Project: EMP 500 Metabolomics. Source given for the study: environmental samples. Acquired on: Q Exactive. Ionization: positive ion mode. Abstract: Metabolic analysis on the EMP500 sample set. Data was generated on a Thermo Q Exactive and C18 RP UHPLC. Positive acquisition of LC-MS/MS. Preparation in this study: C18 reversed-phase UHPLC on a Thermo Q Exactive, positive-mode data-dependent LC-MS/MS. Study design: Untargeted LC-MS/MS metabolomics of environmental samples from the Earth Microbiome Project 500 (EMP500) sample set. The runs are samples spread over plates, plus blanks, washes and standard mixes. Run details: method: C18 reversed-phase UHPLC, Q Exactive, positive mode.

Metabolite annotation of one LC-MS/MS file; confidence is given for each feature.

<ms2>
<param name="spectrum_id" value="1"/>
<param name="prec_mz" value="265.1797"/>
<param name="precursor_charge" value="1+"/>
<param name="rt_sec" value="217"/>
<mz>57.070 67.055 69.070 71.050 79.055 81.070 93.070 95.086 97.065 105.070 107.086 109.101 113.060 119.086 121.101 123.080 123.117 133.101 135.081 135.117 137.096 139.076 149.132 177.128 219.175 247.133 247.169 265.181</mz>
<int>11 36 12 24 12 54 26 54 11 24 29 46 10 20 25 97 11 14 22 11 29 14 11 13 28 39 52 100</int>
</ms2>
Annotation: Ion formula C16H25O3+; adduct and structure open. Estimated probability 1.00.
Annotated peaks: 57.070 C4H9+ | 67.055 C5H7+ | 69.070 C5H9+ | 71.050 C4H7O+ | 79.055 C6H7+ | 81.070 C6H9+ | 93.070 C7H9+ | 95.086 C7H11+ | 97.065 C6H9O+ | 105.070 C8H9+ | 107.086 C8H11+ | 109.101 C8H13+ | 113.060 C6H9O2+ | 119.086 C9H11+ | 121.101 C9H13+ | 123.080 C8H11O+ | 123.117 C9H15+ | 133.101 C10H13+ | 135.081 C9H11O+ | 135.117 C10H15+ | 137.096 C9H13O+ | 139.076 C8H11O2+ | 149.132 C11H17+ | 177.128 C12H17O+ loss of C4H8O2 | 219.175 C15H23O+ loss of CH2O2 | 247.169 C16H23O2+ loss of H2O | 265.181 precursor

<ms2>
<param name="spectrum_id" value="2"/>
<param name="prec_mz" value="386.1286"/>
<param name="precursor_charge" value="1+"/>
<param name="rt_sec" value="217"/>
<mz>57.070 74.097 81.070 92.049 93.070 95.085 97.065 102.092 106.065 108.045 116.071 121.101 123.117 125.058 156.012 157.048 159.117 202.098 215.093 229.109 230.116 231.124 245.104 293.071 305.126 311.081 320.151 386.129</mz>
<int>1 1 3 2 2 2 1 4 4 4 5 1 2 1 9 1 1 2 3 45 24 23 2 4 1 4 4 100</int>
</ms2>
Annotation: Likely formula C18H19N5O3S ([M+H]+, ion C18H20N5O3S+). Likely class: Benzene and substituted derivatives. Estimated probability 0.96.
Candidates for C18H19N5O3S [M+H]+, with the chance of each: Nc1ccc(S(=O)(=O)Nc2nc3ccccc3nc2N2CCOCC2)cc1 0.11 | other 0.89
Annotated peaks: 81.070 C6H9+ | 92.049 C6H6N+ | 93.070 C7H9+ | 95.085 C7H11+ | 102.092 C5H12NO+ | 106.065 C7H8N+ | 108.045 C6H6NO+ | 116.071 C5H10NO2+ | 123.117 C9H15+ | 156.012 C6H6NO2S+ | 202.098 C11H12N3O+ | 215.093 C11H11N4O+ | 229.109 C12H13N4O+ | 230.116 C12H14N4O+• | 231.124 C12H15N4O+ | 245.104 C12H13N4O2+ | 293.071 C12H13N4O3S+ loss of C6H7N | 320.151 C18H18N5O+ loss of H2O2S | 386.129 precursor

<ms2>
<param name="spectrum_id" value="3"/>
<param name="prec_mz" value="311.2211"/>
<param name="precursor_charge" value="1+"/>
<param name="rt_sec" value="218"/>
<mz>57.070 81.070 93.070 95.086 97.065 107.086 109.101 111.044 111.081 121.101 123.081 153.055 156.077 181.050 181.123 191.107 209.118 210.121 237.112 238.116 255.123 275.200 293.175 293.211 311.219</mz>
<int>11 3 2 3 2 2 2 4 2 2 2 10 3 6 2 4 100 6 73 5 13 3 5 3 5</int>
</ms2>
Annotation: Ion formula C18H31O4+; adduct and structure open. Estimated probability 0.99.
Annotated peaks: 57.070 C4H9+ | 153.055 C8H9O3+ | 209.118 C12H17O3+ | 311.219 precursor

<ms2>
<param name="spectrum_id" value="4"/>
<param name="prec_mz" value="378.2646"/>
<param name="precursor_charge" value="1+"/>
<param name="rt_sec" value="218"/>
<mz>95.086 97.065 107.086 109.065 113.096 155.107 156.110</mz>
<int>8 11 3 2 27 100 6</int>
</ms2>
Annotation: Ion formula C22H36NO4+; adduct and structure open. Estimated probability 0.99.
Annotated peaks: 95.086 C7H11+ | 97.065 C6H9O+ | 113.096 C7H13O+ | 155.107 C9H15O2+

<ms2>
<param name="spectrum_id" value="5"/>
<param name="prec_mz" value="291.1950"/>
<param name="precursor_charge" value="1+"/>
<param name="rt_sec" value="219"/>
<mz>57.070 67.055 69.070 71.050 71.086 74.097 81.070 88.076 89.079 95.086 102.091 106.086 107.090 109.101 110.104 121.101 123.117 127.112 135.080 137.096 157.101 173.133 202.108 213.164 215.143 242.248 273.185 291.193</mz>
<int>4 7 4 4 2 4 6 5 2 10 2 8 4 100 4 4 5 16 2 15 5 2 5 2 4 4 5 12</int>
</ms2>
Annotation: Ion formula C18H27O3+; adduct and structure open. Estimated probability 1.00.
Annotated peaks: 57.070 C4H9+ | 67.055 C5H7+ | 69.070 C5H9+ | 81.070 C6H9+ | 95.086 C7H11+ | 109.101 C8H13+ | 123.117 C9H15+ | 127.112 C8H15O+ | 137.096 C9H13O+ | 157.101 C12H13+ | 215.143 C15H19O+ loss of C3H8O2 | 273.185 C18H25O2+ loss of H2O | 291.193 precursor
